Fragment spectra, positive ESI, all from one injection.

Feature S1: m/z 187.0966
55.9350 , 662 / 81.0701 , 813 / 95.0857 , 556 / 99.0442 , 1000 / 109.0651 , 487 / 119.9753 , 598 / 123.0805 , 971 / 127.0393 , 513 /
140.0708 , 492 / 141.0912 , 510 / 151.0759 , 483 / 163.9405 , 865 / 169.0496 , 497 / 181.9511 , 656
C9H15O4+; most likely C9H14O4 as [M+H]+. No structure assigned. Estimated probability 0.96. It comes off at 0.6 min.

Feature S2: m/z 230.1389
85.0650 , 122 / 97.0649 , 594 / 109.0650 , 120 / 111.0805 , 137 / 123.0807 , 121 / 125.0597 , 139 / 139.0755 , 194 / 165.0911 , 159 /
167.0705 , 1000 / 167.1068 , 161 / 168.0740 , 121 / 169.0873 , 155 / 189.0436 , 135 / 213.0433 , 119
C11H20NO4+; most likely C11H16O4 as [M+NH4]+. No structure assigned. Estimated probability 0.96. It comes off at 0.9 min.

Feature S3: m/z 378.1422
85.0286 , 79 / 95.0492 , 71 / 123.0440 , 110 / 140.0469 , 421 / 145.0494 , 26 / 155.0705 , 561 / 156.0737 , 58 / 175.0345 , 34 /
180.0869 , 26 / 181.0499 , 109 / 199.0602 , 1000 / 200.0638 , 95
[M+NH4]+ of C15H20O10: Glucosyringic acid, COc1cc(C(=O)O)cc(OC)c1OC1OC(CO)C(O)C(O)C1O, or an isomer much like it. Class: Tannins. Estimated probability 0.94. It comes off at 1.1 min.
Structure candidates for C15H20O10 [M+NH4]+, most likely first: Glucosyringic acid, COc1cc(C(=O)O)cc(OC)c1OC1OC(CO)C(O)C(O)C1O, p=40%; Benzoic acid + 1O, 2MeO, O-Hex, COc1cc(C(=O)OC2OC(CO)C(O)C(O)C2O)cc(OC)c1O, p=12%; other, p=48%

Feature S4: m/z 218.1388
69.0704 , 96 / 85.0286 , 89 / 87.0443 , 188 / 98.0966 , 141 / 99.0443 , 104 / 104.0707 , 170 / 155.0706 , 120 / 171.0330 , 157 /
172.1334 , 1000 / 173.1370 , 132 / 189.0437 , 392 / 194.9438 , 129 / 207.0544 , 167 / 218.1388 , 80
Ion formula C10H20NO4+; adduct and structure open. Estimated probability 1.00. It comes off at 0.9 min.

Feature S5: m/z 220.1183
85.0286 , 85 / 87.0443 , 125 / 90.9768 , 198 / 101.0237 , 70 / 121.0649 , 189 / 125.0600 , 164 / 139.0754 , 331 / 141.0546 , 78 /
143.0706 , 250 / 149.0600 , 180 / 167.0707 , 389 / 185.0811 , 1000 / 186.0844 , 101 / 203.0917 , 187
C9H18NO5+; most likely C9H14O5 as [M+NH4]+. No structure assigned. Estimated probability 0.98. It comes off at 0.8 min.
Structure candidates for C9H14O5 [M+NH4]+, most likely first: 3-hydroxy-4-(6-oxooxan-2-yl)butanoic acid, O=C(O)CC(O)CC1CCCC(=O)O1, p=4%; 4-oxononanedioic acid, O=C(O)CCCCC(=O)CCC(=O)O, p=4%; O=C(O)CCC1CCC(CC(=O)O)O1 (in silico), p=3%; other, p=89%

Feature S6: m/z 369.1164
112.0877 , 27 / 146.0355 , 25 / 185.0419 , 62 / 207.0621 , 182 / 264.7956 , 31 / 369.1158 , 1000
Ion formula C15H22NaO9+; adduct and structure open. Estimated probability 0.94. It comes off at 0.7 min.

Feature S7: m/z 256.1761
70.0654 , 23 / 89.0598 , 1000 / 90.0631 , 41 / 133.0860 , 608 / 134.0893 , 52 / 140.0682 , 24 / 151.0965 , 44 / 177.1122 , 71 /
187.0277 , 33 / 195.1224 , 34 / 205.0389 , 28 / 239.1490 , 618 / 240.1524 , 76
[M+NH4]+ of C10H22O6: pentaethylene glycol, OCCOCCOCCOCCOCCO. Class: Organooxygen compounds. Estimated probability 0.90. It comes off at 1.0 min.
Structure candidates for C10H22O6 [M+NH4]+, most likely first: pentaethylene glycol, OCCOCCOCCOCCOCCO, p=90%; other, p=10%

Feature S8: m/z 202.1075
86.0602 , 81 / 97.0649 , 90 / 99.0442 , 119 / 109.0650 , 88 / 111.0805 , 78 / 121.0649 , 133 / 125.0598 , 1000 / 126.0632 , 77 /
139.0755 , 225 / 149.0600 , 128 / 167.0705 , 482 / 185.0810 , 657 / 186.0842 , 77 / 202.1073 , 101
Ion formula C9H16NO4+; adduct and structure open. Estimated probability 1.00. It comes off at 0.9 min.

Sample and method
Sample origin: Homo sapiens
Instrument: Q Exactive
Study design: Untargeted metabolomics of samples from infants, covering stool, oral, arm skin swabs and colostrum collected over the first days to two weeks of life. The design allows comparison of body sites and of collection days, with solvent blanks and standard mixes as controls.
Sample: time: day 14; material: arm skin swab; extract: ethanol-water (9:1); method: C18 reverse phase, positive ESI, Q Exactive
Accession: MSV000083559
